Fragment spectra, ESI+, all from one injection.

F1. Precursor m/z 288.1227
60.093, Intensität 2
140.918, Intensität 2
169.089, Intensität 4
172.112, Intensität 5 C12H14N+
184.112, Intensität 3
185.083, Intensität 4
200.107, Intensität 16 C13H14NO+
221.897, Intensität 2
228.102, Intensität 46 C14H14NO2+
231.052, Intensität 20 C12H9NO4+•
236.960, Intensität 2
246.076, Intensität 100 C13H12NO4+
256.097, Intensität 6 C15H14NO3+
273.099, Intensität 7
288.124, Intensität 30 precursor
Assignment: Likely formula C16H17NO4 ([M+H]+, ion C16H18NO4+). Confidence 0.83. tR 675 s.

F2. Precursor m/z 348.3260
50.945, Intensität 5
79.071, Intensität 5
93.061, Intensität 5
117.070, Intensität 9 C9H9+
119.086, Intensität 10 C9H11+
135.080, Intensität 38 C9H11O+
156.950, Intensität 6
212.237, Intensität 15 C14H30N+
225.197, Intensität 6
255.881, Intensität 7
283.875, Intensität 7
306.097, Intensität 10
348.326, Intensität 100 precursor
Assignment: Ion formula C23H42NO+; adduct and structure open. Confidence 0.95. tR 670 s.

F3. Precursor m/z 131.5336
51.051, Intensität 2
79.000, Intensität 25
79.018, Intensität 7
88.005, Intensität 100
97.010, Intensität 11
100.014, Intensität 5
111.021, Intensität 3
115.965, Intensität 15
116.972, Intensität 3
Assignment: Unassigned. tR 692 s.

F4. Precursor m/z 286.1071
60.037, Intensität 1
71.086, Intensität 1
221.932, Intensität 1
226.086, Intensität 1
234.901, Intensität 1
254.081, Intensität 2 C15H12NO3+
256.060, Intensität 23 C14H10NO4+
258.076, Intensität 3
258.113, Intensität 1 C15H16NO3+
262.895, Intensität 1
270.076, Intensität 2 C15H12NO4+
271.084, Intensität 24 C15H13NO4+•
286.108, Intensität 100 precursor
Assignment: Likely formula C16H15NO4 ([M+H]+, ion C16H16NO4+). Confidence 0.76. tR 666 s.
Candidates for C16H15NO4 [M+H]+, with the chance of each: COc1cc2oc(=O)c3c(c2c2nc(C)oc12)CCCC3, p=10%; something else, p=90%

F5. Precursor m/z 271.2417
81.070, Intensität 8 C6H9+
95.086, Intensität 8 C7H11+
107.086, Intensität 8 C8H11+
109.102, Intensität 9 C8H13+
121.102, Intensität 9 C9H13+
123.117, Intensität 8 C9H15+
135.117, Intensität 7 C10H15+
147.117, Intensität 10 C11H15+
149.133, Intensität 10 C11H17+
159.117, Intensität 5 C12H15+
161.133, Intensität 14 C12H17+
163.148, Intensität 10 C12H19+
175.148, Intensität 9 C13H19+
187.148, Intensität 5 C14H19+
201.164, Intensität 9 C15H21+
215.179, Intensität 10 C16H23+
256.061, Intensität 8
271.242, Intensität 100 precursor
Assignment: Ion formula C20H31+; adduct and structure open. Confidence 1.00. tR 668 s.

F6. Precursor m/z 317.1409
91.055, Intensität 9 C7H7+
95.086, Intensität 8 C7H11+
105.070, Intensität 10 C8H9+
107.086, Intensität 8 C8H11+
119.086, Intensität 19 C9H11+
121.102, Intensität 6 C9H13+
123.117, Intensität 6 C9H15+
135.117, Intensität 6 C10H15+
137.096, Intensität 12 C9H13O+
159.117, Intensität 18 C12H15+
161.133, Intensität 81 C12H17+
177.128, Intensität 8 C12H17O+
201.164, Intensität 16
219.174, Intensität 100 C15H23O+
230.891, Intensität 4
248.901, Intensität 18
252.873, Intensität 5
317.142, Intensität 12 precursor
Assignment: Ion formula C15H25O5S+; adduct and structure open. Confidence 0.94. tR 698 s.

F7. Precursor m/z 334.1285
141.137, Intensität 2
188.099, Intensität 2
242.081, Intensität 4
244.060, Intensität 7 C13H10NO4+
253.074, Intensität 2
257.081, Intensität 4
259.084, Intensität 5
260.055, Intensität 3
260.091, Intensität 4
269.068, Intensität 8
274.107, Intensität 100 C15H16NO4+
279.738, Intensität 2
284.092, Intensität 14 C16H14NO4+
289.107, Intensität 7 C16H17O5+
290.684, Intensität 2
302.102, Intensität 37 C16H16NO5+
310.867, Intensität 3
334.128, Intensität 39 precursor
Assignment: Likely formula C17H19NO6 ([M+H]+, ion C17H20NO6+). Confidence 0.75. tR 700 s.

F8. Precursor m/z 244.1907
81.071, Intensität 4 C6H9+
83.086, Intensität 4 C6H11+
93.070, Intensität 1
95.086, Intensität 3
97.065, Intensität 2
97.102, Intensität 3
107.086, Intensität 3
121.101, Intensität 3
138.128, Intensität 1
163.148, Intensität 11 C12H19+
173.133, Intensität 3
174.977, Intensität 2
180.175, Intensität 19 C12H22N+
181.159, Intensität 5 C12H21O+
198.185, Intensität 6 C12H24NO+
208.170, Intensität 6 C13H22NO+
226.180, Intensität 100 C13H24NO2+
227.164, Intensität 2
Assignment: Likely formula C13H25NO3 ([M+H]+, ion C13H26NO3+). Confidence 0.99. tR 673 s.
Candidates for C13H25NO3 [M+H]+, with the chance of each: 13-amino-13-oxotridecanoic acid, NC(=O)CCCCCCCCCCCC(=O)O (in silico), p=21%; something else, p=79%

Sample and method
Organism: Gossypium
Acquired on: Q Exactive
Preparation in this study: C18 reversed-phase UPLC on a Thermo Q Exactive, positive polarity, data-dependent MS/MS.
Material: cotton leaves
Method: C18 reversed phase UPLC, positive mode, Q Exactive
Project: Massive Cotton pos gutcontent faeces
Accession: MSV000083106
